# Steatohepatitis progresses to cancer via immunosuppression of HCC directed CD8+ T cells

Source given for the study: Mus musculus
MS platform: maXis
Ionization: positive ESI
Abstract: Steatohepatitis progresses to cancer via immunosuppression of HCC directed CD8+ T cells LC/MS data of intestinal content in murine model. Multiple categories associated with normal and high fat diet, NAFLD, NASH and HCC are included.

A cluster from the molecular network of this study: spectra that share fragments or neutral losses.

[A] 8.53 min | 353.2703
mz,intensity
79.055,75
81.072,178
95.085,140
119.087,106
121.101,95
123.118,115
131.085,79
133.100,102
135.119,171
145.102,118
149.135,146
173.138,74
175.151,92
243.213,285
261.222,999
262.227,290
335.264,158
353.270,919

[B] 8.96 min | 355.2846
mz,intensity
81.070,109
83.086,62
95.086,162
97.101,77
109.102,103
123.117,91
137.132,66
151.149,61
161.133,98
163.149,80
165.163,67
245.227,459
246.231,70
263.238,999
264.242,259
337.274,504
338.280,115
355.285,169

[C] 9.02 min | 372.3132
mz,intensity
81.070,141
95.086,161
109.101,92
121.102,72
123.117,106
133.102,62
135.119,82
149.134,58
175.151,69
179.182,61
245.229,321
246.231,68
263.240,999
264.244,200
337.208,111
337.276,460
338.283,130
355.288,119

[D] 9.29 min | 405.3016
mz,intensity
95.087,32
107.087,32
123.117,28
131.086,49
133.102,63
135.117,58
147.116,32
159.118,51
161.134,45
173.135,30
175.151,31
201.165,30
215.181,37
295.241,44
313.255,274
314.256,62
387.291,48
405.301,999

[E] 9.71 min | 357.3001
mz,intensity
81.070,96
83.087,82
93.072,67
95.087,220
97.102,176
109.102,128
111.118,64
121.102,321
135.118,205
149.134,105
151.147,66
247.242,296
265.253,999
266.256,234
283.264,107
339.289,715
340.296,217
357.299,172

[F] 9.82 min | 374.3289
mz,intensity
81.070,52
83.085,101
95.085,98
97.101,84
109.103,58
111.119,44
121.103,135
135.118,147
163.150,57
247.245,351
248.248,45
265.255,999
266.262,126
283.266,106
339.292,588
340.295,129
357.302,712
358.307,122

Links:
C to F: +2.016, +H2
B to C: +17.029, +H3N
B to E: +2.015, +H2
B to D: +50.017, +C4H2
A to B: +2.014, +H2

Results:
F: [M+NH4]+ of MG 18:1, C21H40O4.
C: Composition C21H42NO4+; not identified further.
B: C21H38O4, seen as [M+H]+: MG 18:2. Belongs to monoacylglycerol.
E: MG 18:1, C21H40O4, [M+H]+ (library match). The chain is known only by its carbons and double bonds. (monoacylglycerol)
D: Composition C25H41O4+; not identified further. Likely class: Glycerolipids.
A: Composition C21H37O4+; not identified further. Likely class: Fatty Acyls.
